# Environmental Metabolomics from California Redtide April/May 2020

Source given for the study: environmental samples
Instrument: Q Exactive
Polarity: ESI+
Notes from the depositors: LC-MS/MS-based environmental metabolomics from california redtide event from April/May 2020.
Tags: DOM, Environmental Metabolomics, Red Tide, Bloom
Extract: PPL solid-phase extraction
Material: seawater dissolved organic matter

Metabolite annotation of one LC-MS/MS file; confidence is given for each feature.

{"spectrum_id": 1, "rt_sec": 808, "z": "1+", "precursor_mz": 197.1171, "ms2": [[81.0705, 166, "C6H9+"], [91.0548, 83, "C7H7+"], [93.0703, 191, "C7H9+"], [95.0497, 88, "C6H7O+"], [95.0861, 359, "C7H11+"], [97.0652, 97], [105.0702, 170, "C8H9+ (C3H8O3 lost)"], [107.0859, 356, "C8H11+ (C3H6O3 lost)"], [109.0650, 150, "C7H9O+ (C4H8O2 lost)"], [109.1016, 312, "C8H13+ (C3H4O3 lost)"], [113.9640, 65], [119.0858, 255, "C9H11+ (C2H6O3 lost)"], [121.0651, 150, "C8H9O+ (C3H8O2 lost)"], [121.1014, 148], [123.0445, 78, "C7H7O2+ (C4H10O lost)"], [123.0806, 530], [123.1170, 104, "C9H15+ (C2H2O3 lost)"], [133.1012, 526], [135.1169, 492, "C10H15+ (CH2O3 lost)"], [137.0598, 382, "C8H9O2+ (C3H8O lost)"], [137.0961, 548, "C9H13O+ (C2H4O2 lost)"], [139.0754, 208], [151.0756, 88, "C9H11O2+ (C2H6O lost)"], [151.1117, 160, "C10H15O+ (CH2O2 lost)"], [154.0738, 70], [155.1070, 67], [155.9747, 116], [159.1172, 63], [161.0962, 338, "C11H13O+ (2 H2O lost)"], [161.1326, 67], [165.0911, 183], [169.1344, 98], [179.1065, 999, "C11H15O2+ (H2O lost)"], [180.0884, 78], [182.1053, 117], [197.1143, 774]]}
ID: Formula C11H16O3, ion [M+H]+. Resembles Loliolide (CC1(C)CC(O)CC2(C)OC(=O)C=C12) but not peak for peak; possibly an isomer. Belongs to Organoheterocyclic compounds > Benzofurans.

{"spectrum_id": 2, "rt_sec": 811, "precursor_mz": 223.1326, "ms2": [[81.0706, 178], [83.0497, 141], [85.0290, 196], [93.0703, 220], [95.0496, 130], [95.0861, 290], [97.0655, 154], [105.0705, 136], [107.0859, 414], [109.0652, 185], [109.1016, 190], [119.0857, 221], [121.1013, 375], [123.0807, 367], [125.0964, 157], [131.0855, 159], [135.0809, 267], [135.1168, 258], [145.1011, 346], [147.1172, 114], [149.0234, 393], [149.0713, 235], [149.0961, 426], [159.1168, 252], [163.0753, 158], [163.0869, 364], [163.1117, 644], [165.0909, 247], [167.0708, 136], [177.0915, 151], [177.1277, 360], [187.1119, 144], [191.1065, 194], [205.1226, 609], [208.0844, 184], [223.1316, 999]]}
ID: No confident match or formula.

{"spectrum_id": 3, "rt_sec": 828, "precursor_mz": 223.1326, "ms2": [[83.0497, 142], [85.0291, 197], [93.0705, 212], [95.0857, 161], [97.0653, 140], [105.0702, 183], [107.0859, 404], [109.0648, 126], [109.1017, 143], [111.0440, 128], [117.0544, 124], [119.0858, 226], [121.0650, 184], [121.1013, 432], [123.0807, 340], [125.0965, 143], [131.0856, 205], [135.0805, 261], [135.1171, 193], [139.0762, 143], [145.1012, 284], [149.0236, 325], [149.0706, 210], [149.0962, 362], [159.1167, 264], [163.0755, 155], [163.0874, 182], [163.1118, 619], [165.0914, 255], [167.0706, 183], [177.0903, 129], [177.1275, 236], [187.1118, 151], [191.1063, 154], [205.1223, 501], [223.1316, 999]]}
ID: Unknown.

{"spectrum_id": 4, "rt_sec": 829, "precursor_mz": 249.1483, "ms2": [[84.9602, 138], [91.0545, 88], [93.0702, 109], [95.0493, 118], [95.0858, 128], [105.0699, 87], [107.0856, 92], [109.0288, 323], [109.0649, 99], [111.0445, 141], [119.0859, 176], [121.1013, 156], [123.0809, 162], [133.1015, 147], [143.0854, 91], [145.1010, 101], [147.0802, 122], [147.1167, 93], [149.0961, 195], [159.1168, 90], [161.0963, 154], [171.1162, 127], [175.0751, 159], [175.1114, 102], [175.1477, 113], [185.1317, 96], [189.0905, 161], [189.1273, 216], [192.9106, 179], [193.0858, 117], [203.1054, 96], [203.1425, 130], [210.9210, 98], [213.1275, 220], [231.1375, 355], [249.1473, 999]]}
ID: No confident match or formula.

{"spectrum_id": 5, "rt_sec": 843, "z": "1+", "precursor_mz": 153.0909, "ms2": [[79.0548, 131, "C6H7+ (C3H6O2 lost)"], [81.0705, 69, "C6H9+ (C3H4O2 lost)"], [83.0498, 138, "C5H7O+ (C4H6O lost)"], [91.0547, 104, "C7H7+ (C2H6O2 lost)"], [93.0704, 354, "C7H9+ (C2H4O2 lost)"], [95.0496, 119, "C6H7O+ (C3H6O lost)"], [95.0860, 38], [97.0651, 91, "C6H9O+ (C3H4O lost)"], [102.0220, 25], [105.0702, 46, "C8H9+ (CH4O2 lost)"], [107.0496, 92, "C7H7O+ (C2H6O lost)"], [107.0859, 444, "C8H11+ (CH2O2 lost)"], [109.0651, 106, "C7H9O+ (C2H4O lost)"], [109.1015, 75, "C8H13+ (CO2 lost)"], [111.0444, 999, "C6H7O2+ (C3H6 lost)"], [111.0808, 352, "C7H11O+ (C2H2O lost)"], [111.9686, 39], [117.0702, 23], [125.0599, 78, "C7H9O2+ (C2H4 lost)"], [125.0963, 207, "C8H13O+ (CO lost)"], [130.0170, 50], [135.0447, 58], [135.0805, 254, "C9H11O+ (H2O lost)"], [135.1170, 47], [153.0911, 602, "precursor"]]}
ID: Ion formula C9H13O2+; adduct and structure open.

{"spectrum_id": 6, "rt_sec": 845, "z": "1+", "precursor_mz": 171.1014, "ms2": [[79.0549, 52, "C6H7+ (C3H8O3 lost)"], [81.0704, 54, "C6H9+ (C3H6O3 lost)"], [83.0497, 64, "C5H7O+ (C4H8O2 lost)"], [83.0861, 197, "C6H11+ (C3H4O3 lost)"], [88.9531, 144], [89.0717, 59], [93.0704, 148, "C7H9+ (C2H6O3 lost)"], [95.0495, 48, "C6H7O+ (C3H8O2 lost)"], [95.0861, 40], [97.0290, 38], [97.0654, 111, "C6H9O+ (C3H6O2 lost)"], [97.1016, 22], [100.1124, 44], [106.9636, 31], [107.0859, 172, "C8H11+ (CH2O2 + H2O lost)"], [109.0652, 42, "C7H9O+ (C2H6O2 lost)"], [109.1015, 57, "C8H13+ (CH2O3 lost)"], [111.0444, 999, "C6H7O2+ (C3H8O lost)"], [111.0808, 313, "C7H11O+ (C2H4O2 lost)"], [124.9740, 27], [125.0599, 60, "C7H9O2+ (C2H6O lost)"], [125.0963, 246, "C8H13O+ (CH2O2 lost)"], [135.0445, 24], [135.0806, 46, "C9H11O+ (2 H2O lost)"], [135.1170, 30], [139.0394, 22], [139.0759, 24], [143.0858, 35], [147.9453, 30], [153.0549, 34], [153.0911, 475, "C9H13O2+ (H2O lost)"], [156.0932, 52], [171.1018, 37, "precursor"]]}
ID: Ion formula C9H15O3+; adduct and structure open.
